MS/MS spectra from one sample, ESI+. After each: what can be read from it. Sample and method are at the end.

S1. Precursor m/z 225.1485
81.070(4) = C6H9+; 91.054(5) = C7H7+; 93.070(4); 95.086(5) = C7H11+; 97.065(4); 105.070(10) = C8H9+; 107.086(5) = C8H11+; 109.065(3); 109.101(6) = C8H13+; 119.086(10) = C9H11+; 121.101(6) = C9H13+; 123.081(4) = C8H11O+; 131.086(11) = C10H11+ loss of C3H10O3; 133.101(6) = C10H13+ loss of C3H8O3; 137.096(8) = C9H13O+ loss of C4H8O2; 147.081(4) = C10H11O+ loss of C3H10O2; 147.117(100) = C11H15+ loss of C2H6O3; 149.096(5) = C10H13O+ loss of C3H8O2; 151.112(4); 157.101(5) = C12H13+ loss of CH8O3; 161.133(5) = C12H17+ loss of CH2O2 + H2O; 165.091(40) = C10H13O2+ loss of C3H8O; 165.128(32) = C11H17O+ loss of C2H4O2; 175.112(39) = C12H15O+ loss of CH6O2; 179.143(5) = C12H19O+ loss of CH2O2; 193.086(5); 193.123(97) = C12H17O2+ loss of CH4O; 197.154(10) = C12H21O2+ loss of CO; 207.138(7) = C13H19O2+ loss of H2O; 225.149(43) = C13H21O3+ precursor
The ion is C13H21O3+. Estimated probability 1.00. RT = 1024 s

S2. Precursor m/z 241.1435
69.070(9) = C5H9+; 81.070(8) = C6H9+; 93.070(10) = C7H9+; 95.086(12) = C7H11+; 107.086(24) = C8H11+; 109.101(10) = C8H13+; 119.086(11) = C9H11+; 121.065(12) = C8H9O+; 121.101(73) = C9H13+; 123.081(13) = C8H11O+; 125.096(29) = C8H13O+; 133.101(8) = C10H13+; 135.081(7) = C9H11O+; 135.117(82) = C10H15+; 139.075(7) = C8H11O2+; 145.101(17) = C11H13+ loss of C2H8O4; 149.096(11) = C10H13O+ loss of C3H8O3; 149.132(9) = C11H17+ loss of C2H4O4; 153.091(10) = C9H13O2+ loss of C4H8O2; 153.127(14) = C10H17O+ loss of C3H4O3; 159.117(11) = C12H15+ loss of CH6O4; 163.112(58) = C11H15O+ loss of C2H6O3; 165.091(11) = C10H13O2+ loss of C3H8O2; 167.070(13) = C9H11O3+ loss of C4H10O; 167.107(9) = C10H15O2+ loss of C3H6O2; 177.128(21) = C12H17O+ loss of CH2O2 + H2O; 181.086(17) = C10H13O3+ loss of C3H8O; 181.122(49) = C11H17O2+ loss of C2H4O2; 191.107(14) = C12H15O2+ loss of CH6O2; 195.138(16) = C12H19O2+ loss of CH2O2; 205.122(47) = C13H17O2+ loss of 2 H2O; 209.117(21) = C12H17O3+ loss of CH4O; 213.091(7); 223.133(49) = C13H19O3+ loss of H2O; 223.169(12); 241.144(100) = C13H21O4+ precursor
Ion C13H21O4+, likely [M+H]+ of C13H20O4; structure open. Estimated probability 0.95. RT = 1025 s

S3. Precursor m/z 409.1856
191.070(26) = C11H11O3+; 215.107(38) = C14H15O2+; 216.209(30); 217.122(31) = C14H17O2+; 219.102(30) = C13H15O3+; 229.123(33) = C15H17O2+; 231.139(29) = C15H19O2+; 239.107(29); 243.138(41) = C16H19O2+; 245.118(46) = C15H17O3+; 257.117(48) = C16H17O3+; 257.153(28) = C17H21O2+; 259.133(52) = C16H19O3+; 261.113(57) = C15H17O4+; 271.133(53) = C17H19O3+; 285.112(26); 285.149(44) = C18H21O3+; 287.128(91) = C17H19O4+; 289.143(36) = C17H21O4+; 299.128(63) = C18H19O4+; 303.159(94) = C18H23O4+; 313.144(32) = C19H21O4+ loss of C2H8O4; 317.138(59) = C18H21O5+ loss of C3H8O3; 317.174(32) = C19H25O4+ loss of C2H4O4; 319.154(90) = C18H23O5+ loss of C3H6O3; 331.155(60) = C19H23O5+ loss of C2H6O3; 331.190(34) = C20H27O4+ loss of CH2O4; 335.149(29) = C18H23O6+ loss of C3H6O2; 341.139(32) = C20H21O5+ loss of CH8O3; 345.134(36) = C19H21O6+ loss of C2H8O2; 345.170(100) = C20H25O5+ loss of CH2O2 + H2O; 349.164(40); 359.149(47) = C20H23O6+ loss of CH6O2; 377.159(50) = C20H25O7+ loss of CH4O; 377.195(33); 409.184(37) = C21H29O8+ precursor
Ion C21H29O8+, likely [M+H]+ of C21H28O8; structure open. Estimated probability 0.95. RT = 1025 s

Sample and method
Listed for the study as a whole: Synechococcus, environmental samples
Mass spectrometer: Q Exactive HF
Preparation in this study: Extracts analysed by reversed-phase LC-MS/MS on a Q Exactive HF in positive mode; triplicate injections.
Run details: method: positive mode LC-MS/MS, Q Exactive HF
Title: DOM Interlab-LCMS 2021 - Lab24
Keywords: InterLab Study, DOM
Repository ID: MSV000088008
